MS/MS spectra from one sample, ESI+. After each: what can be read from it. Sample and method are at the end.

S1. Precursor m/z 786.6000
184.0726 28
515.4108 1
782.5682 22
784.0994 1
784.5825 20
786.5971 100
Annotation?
Fragments are those of a phosphatidylcholine. Mass fits PC 36:2, C44H84NO8P, as [M+H]+. Elutes at 11.4 min.
Peak assignments: m/z 184.0726 C5H15NO4P+; m/z 786.5971 precursor

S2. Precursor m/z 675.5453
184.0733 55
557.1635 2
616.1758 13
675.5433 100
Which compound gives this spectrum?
Fragments are those of a sphingomyelin. Mass fits SM 32:1;O2, C37H75N2O6P, as [M+H]+. Elutes at 5.2 min.
Peak assignments: m/z 184.0733 C5H15NO4P+; m/z 675.5433 precursor

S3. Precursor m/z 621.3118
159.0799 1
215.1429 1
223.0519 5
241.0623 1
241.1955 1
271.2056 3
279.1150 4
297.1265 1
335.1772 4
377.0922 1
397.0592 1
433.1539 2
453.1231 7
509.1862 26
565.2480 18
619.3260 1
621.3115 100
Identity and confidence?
C33H51O7P2+; most likely C33H50O7P2 as [M+H]+. No structure assigned. Class: Benzene and substituted derivatives. Estimated probability 0.93. Elutes at 4.9 min.
Structure candidates for C33H50O7P2 [M+H]+, most likely first: CC(C)(C)c1ccc(OP2OCC3(CO2)COP(=O)(Oc2ccc(C(C)(C)C)cc2C(C)(C)C)OC3)c(C(C)(C)C)c1 0.30; CC(C)(C)c1ccc(OP2(=O)OCC3(CO2)COP(=O)(c2ccc(C(C)(C)C)cc2C(C)(C)C)OC3)c(C(C)(C)C)c1 (in silico) 0.04; something else 0.66
Peak assignments: m/z 215.1429 C15H19O+; m/z 223.0519 C11H12O3P+; m/z 271.2056 C19H27O+; m/z 279.1150 C15H20O3P+; m/z 397.0592 C17H19O7P2+; m/z 433.1539 C19H31O7P2+; m/z 453.1231 C21H27O7P2+; m/z 509.1862 C25H35O7P2+; m/z 565.2480 C29H43O7P2+ (loss of C4H8); m/z 621.3115 precursor

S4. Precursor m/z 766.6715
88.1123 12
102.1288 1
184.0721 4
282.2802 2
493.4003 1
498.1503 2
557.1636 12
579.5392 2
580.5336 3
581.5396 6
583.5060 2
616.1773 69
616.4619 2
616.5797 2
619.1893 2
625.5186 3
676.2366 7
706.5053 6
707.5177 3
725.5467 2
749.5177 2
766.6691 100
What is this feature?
Not annotated. Elutes at 8.9 min.

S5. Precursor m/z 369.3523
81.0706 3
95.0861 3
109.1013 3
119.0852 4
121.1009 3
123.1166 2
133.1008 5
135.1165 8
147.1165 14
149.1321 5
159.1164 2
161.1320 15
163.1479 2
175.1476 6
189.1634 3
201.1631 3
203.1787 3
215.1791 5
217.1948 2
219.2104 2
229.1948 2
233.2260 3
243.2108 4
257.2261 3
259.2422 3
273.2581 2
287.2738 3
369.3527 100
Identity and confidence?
The ion is C27H45+. Class: Steroids and steroid derivatives. Estimated probability 1.00. Elutes at 10.6 min.
Peak assignments: m/z 81.0706 C6H9+; m/z 95.0861 C7H11+; m/z 109.1013 C8H13+; m/z 119.0852 C9H11+; m/z 121.1009 C9H13+; m/z 123.1166 C9H15+; m/z 133.1008 C10H13+; m/z 135.1165 C10H15+; m/z 147.1165 C11H15+; m/z 149.1321 C11H17+; m/z 159.1164 C12H15+; m/z 161.1320 C12H17+; m/z 163.1479 C12H19+; m/z 175.1476 C13H19+; m/z 189.1634 C14H21+; m/z 201.1631 C15H21+; m/z 203.1787 C15H23+; m/z 215.1791 C16H23+; m/z 217.1948 C16H25+; m/z 219.2104 C16H27+; m/z 229.1948 C17H25+; m/z 233.2260 C17H29+; m/z 243.2108 C18H27+; m/z 257.2261 C19H29+; m/z 259.2422 C19H31+; m/z 273.2581 C20H33+ (loss of C7H12); m/z 287.2738 C21H35+ (loss of C6H10); m/z 369.3527 precursor

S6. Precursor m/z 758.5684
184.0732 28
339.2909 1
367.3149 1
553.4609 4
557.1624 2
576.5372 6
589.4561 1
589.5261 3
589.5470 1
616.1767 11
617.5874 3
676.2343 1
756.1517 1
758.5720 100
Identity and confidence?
Lipid: PC 34:2 (C42H80NO8P, [M+H]+). Elutes at 8.2 min.
Peak assignments: m/z 184.0732 C5H15NO4P+; m/z 553.4609 C30H66O6P+; m/z 576.5372 C37H70NO3+; m/z 617.5874 C41H77O3+; m/z 758.5720 precursor

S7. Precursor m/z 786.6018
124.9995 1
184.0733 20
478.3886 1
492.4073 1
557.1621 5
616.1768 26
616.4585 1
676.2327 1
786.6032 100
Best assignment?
Lipid: PC 36:2 (C44H84NO8P, [M+H]+). Elutes at 9.6 min.
Peak assignments: m/z 184.0733 C5H15NO4P+; m/z 478.3886 C29H52NO4+; m/z 492.4073 C30H54NO4+; m/z 786.6032 precursor

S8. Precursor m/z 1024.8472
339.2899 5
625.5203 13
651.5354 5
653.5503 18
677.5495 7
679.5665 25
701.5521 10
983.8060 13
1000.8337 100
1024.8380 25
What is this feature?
Not annotated. Elutes at 10.5 min.

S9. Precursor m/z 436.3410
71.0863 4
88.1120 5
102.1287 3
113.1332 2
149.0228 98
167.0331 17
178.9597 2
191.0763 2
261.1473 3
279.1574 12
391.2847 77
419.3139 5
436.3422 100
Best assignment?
C26H46NO4+; most likely C26H42O4 as [M+NH4]+. No structure assigned. Class: Benzene and substituted derivatives. Estimated probability 0.94. Elutes at 11.6 min.
Peak assignments: m/z 149.0228 C8H5O3+; m/z 167.0331 C8H7O4+; m/z 391.2847 C24H39O4+ (loss of C2H7N); m/z 419.3139 C26H43O4+ (loss of NH3); m/z 436.3422 precursor

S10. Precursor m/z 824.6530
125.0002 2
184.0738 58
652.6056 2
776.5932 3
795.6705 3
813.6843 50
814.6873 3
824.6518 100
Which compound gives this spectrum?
Level 3: PC O-40:4 | C48H90NO7P | [M+H]+. Elutes at 7.8 min.
Peak assignments: m/z 184.0738 C5H15NO4P+; m/z 776.5932 C46H83NO6P+ (loss of C2H8O); m/z 824.6518 precursor

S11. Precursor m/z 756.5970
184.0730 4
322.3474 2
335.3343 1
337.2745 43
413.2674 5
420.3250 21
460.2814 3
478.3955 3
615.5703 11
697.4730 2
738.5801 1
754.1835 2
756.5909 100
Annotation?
The ion is C43H83NO7P+. Class: Glycerophospholipids. Estimated probability 1.00. Elutes at 7.9 min.
Peak assignments: m/z 184.0730 C5H15NO4P+; m/z 337.2745 C21H37O3+; m/z 420.3250 C22H47NO4P+; m/z 460.2814 C23H43NO6P+; m/z 615.5703 C41H75O3+; m/z 756.5909 precursor

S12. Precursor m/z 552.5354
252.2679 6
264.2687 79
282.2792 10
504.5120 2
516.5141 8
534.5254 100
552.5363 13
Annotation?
ceramide; Cer 18:1;O2/17:0; C35H69NO3; [M+H]+. Elutes at 7.3 min.
Peak assignments: m/z 252.2679 C17H34N+; m/z 264.2687 C18H34N+; m/z 282.2792 C18H36NO+; m/z 516.5141 C35H66NO+ (loss of 2 H2O); m/z 534.5254 C35H68NO2+ (loss of H2O); m/z 552.5363 precursor

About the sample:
Species: Mus musculus
Preparation in this study: Plasma from 10-month-old offspring analysed by untargeted QTOF LC-MS; pooled plasma, experiment pool and lipid standard runs included.
Material: plasma
Time: 10 months
Treatment: maternal control diet, no BPA
Dataset: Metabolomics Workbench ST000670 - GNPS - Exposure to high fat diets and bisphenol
Keywords: Metabolomics Workbench, ST000670, MS analysis
